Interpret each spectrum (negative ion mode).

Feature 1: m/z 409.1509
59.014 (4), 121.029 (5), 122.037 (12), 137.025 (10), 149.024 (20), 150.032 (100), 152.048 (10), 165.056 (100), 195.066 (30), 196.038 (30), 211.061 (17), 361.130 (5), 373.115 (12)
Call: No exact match. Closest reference: methyl 4-[1,3-dihydroxy-1-(4-hydroxy-3-methoxyphenyl)propan-2-yl]oxy-3-methoxybenzoate, COC(=O)c1ccc(OC(CO)C(O)c2ccc(O)c(OC)c2)c(OC)c1 ([M+HCOO]- 423.1297), shifted by -13.9793 (+H2 -O). So [M+HCOO]- of C19H24O7. The scaffold is a hypothesis. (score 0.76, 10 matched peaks). Collision energy 27.5.
Peaks: m/z 121.029 C7H5O2-; m/z 122.037 C7H6O2-•; m/z 137.025 C7H5O3-; m/z 149.024 C8H5O3-; m/z 150.032 C8H6O3-•; m/z 152.048 C8H8O3-•; m/z 165.056 C9H9O3-

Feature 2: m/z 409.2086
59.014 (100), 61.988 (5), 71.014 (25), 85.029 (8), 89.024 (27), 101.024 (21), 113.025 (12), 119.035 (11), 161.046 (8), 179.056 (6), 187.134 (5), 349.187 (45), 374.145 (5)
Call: Composition C18H33O10-; not identified further. Estimated probability 0.99. Collision energy 27.5.
Peaks: m/z 59.014 C2H3O2-; m/z 71.014 C3H3O2-; m/z 85.029 C4H5O2-; m/z 89.024 C3H5O3-; m/z 101.024 C4H5O3-; m/z 113.025 C5H5O3-; m/z 119.035 C4H7O4-; m/z 161.046 C6H9O5-; m/z 179.056 C6H11O6-; m/z 187.134 C10H19O3-; m/z 349.187 C16H29O8- loss of C2H4O2

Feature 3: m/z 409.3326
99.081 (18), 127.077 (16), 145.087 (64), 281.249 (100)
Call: Ion C25H45O4-, likely [M-H]- of C25H46O4; structure open. Estimated probability 0.99. Collision energy 27.5.
Peaks: m/z 99.081 C6H11O-; m/z 127.077 C7H11O2-; m/z 145.087 C7H13O3-; m/z 281.249 C18H33O2-

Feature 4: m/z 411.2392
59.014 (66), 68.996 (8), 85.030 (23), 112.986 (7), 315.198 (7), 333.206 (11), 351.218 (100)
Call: Composition C22H35O7-; not identified further. Estimated probability 0.99. Collision energy 27.5.
Peaks: m/z 59.014 C2H3O2-; m/z 85.030 C4H5O2-; m/z 333.206 C20H29O4- loss of C2H6O3; m/z 351.218 C20H31O5- loss of C2H4O2

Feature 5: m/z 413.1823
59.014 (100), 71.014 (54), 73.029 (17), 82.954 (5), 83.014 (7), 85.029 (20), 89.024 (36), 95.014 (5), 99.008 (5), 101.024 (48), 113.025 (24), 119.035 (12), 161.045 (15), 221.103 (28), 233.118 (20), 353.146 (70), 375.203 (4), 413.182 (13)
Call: Ion C20H29O9-, likely [M-H]- of C20H30O9; structure open. Estimated probability 0.96. Collision energy 27.5.
Peaks: m/z 59.014 C2H3O2-; m/z 71.014 C3H3O2-; m/z 73.029 C3H5O2-; m/z 83.014 C4H3O2-; m/z 85.029 C4H5O2-; m/z 89.024 C3H5O3-; m/z 95.014 C5H3O2-; m/z 99.008 C4H3O3-; m/z 101.024 C4H5O3-; m/z 113.025 C5H5O3-; m/z 119.035 C4H7O4-; m/z 161.045 C6H9O5-; m/z 221.103 C9H17O6-; m/z 233.118 C14H17O3-; m/z 413.182 C20H29O9- (precursor)

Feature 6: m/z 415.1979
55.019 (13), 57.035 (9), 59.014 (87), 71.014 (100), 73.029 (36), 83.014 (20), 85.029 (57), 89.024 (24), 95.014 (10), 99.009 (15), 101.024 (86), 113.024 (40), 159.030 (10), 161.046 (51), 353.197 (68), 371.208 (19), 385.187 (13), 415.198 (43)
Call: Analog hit: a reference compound | CC1(C)C2CC=C(COC3OC(COC4OCC(O)(CO)C4O)C(O)C(O)C3O)C1C2 | [M-H]- | delta -30.0106 | -CH2O. Formula C20H32O9, [M-H]-. Treat the relationship as a lead only. Collision energy 27.5.
Peaks: m/z 55.019 C3H3O-; m/z 57.035 C3H5O-; m/z 59.014 C2H3O2-; m/z 71.014 C3H3O2-; m/z 73.029 C3H5O2-; m/z 83.014 C4H3O2-; m/z 85.029 C4H5O2-; m/z 89.024 C3H5O3-; m/z 95.014 C5H3O2-; m/z 99.009 C4H3O3-; m/z 101.024 C4H5O3-; m/z 113.024 C5H5O3-; m/z 159.030 C6H7O5-; m/z 161.046 C6H9O5-; m/z 415.198 C20H31O9- (precursor)

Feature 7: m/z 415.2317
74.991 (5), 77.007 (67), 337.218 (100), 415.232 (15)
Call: Composition C25H35O3S-; not identified further. Estimated probability 0.92. Collision energy 27.5.
Peaks: m/z 74.991 C2H3OS-; m/z 77.007 C2H5OS-; m/z 337.218 C23H29O2- loss of C2H6OS; m/z 415.232 C25H35O3S- (precursor)

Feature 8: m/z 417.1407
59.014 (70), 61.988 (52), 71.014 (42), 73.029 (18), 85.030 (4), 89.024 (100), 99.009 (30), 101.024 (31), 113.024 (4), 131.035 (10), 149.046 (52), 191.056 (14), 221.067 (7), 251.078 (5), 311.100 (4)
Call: Composition C18H25O11-; not identified further. Estimated probability 1.00. Collision energy 27.5.
Peaks: m/z 59.014 C2H3O2-; m/z 71.014 C3H3O2-; m/z 73.029 C3H5O2-; m/z 85.030 C4H5O2-; m/z 89.024 C3H5O3-; m/z 99.009 C4H3O3-; m/z 101.024 C4H5O3-; m/z 113.024 C5H5O3-; m/z 131.035 C5H7O4-; m/z 149.046 C5H9O5-; m/z 191.056 C7H11O6-; m/z 221.067 C8H13O7-

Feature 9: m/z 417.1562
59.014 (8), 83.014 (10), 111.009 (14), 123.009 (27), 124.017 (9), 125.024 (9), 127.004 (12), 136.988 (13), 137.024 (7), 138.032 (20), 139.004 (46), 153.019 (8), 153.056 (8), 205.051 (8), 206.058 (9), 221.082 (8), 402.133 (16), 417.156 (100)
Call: Ion C22H25O8-, likely [M-H]- of C22H26O8; structure open. Estimated probability 0.98. Collision energy 27.5.
Peaks: m/z 59.014 C2H3O2-; m/z 83.014 C4H3O2-; m/z 111.009 C5H3O3-; m/z 124.017 C6H4O3-•; m/z 125.024 C6H5O3-; m/z 127.004 C5H3O4-; m/z 137.024 C7H5O3-; m/z 138.032 C7H6O3-•; m/z 153.019 C7H5O4-; m/z 153.056 C8H9O3-; m/z 205.051 C11H9O4-; m/z 206.058 C11H10O4-•; m/z 221.082 C12H13O4-; m/z 402.133 C21H22O8-•; m/z 417.156 C22H25O8- (precursor)

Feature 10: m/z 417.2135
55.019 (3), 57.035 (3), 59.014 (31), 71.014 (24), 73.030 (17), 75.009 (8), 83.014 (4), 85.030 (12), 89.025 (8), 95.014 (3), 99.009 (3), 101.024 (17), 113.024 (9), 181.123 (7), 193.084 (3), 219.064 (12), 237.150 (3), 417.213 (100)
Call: Ion C20H33O9-, likely [M-H]- of C20H34O9; structure open. Estimated probability 0.94. Collision energy 27.5.
Peaks: m/z 55.019 C3H3O-; m/z 57.035 C3H5O-; m/z 59.014 C2H3O2-; m/z 71.014 C3H3O2-; m/z 73.030 C3H5O2-; m/z 75.009 C2H3O3-; m/z 83.014 C4H3O2-; m/z 85.030 C4H5O2-; m/z 89.025 C3H5O3-; m/z 95.014 C5H3O2-; m/z 99.009 C4H3O3-; m/z 101.024 C4H5O3-; m/z 113.024 C5H5O3-; m/z 181.123 C11H17O2-; m/z 417.213 C20H33O9- (precursor)

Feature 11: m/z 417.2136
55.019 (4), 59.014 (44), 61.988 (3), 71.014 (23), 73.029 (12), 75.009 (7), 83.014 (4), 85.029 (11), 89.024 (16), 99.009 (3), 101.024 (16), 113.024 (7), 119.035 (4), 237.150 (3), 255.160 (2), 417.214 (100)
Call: Ion C20H33O9-, likely [M-H]- of C20H34O9; structure open. Estimated probability 0.95. Collision energy 27.5.
Peaks: m/z 55.019 C3H3O-; m/z 59.014 C2H3O2-; m/z 71.014 C3H3O2-; m/z 73.029 C3H5O2-; m/z 75.009 C2H3O3-; m/z 83.014 C4H3O2-; m/z 85.029 C4H5O2-; m/z 89.024 C3H5O3-; m/z 99.009 C4H3O3-; m/z 101.024 C4H5O3-; m/z 113.024 C5H5O3-; m/z 119.035 C4H7O4-; m/z 237.150 C14H21O3-; m/z 255.160 C14H23O4-; m/z 417.214 C20H33O9- (precursor)

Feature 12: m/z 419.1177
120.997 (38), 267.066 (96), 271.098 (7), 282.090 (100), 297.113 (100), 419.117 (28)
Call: Not annotated. Collision energy 27.5.

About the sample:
Species named by the depositors: Manihot esculenta
Instrument: Q Exactive
Study: Reference metabolome of Manihot esculenta, several tissues, redundant spectra removed
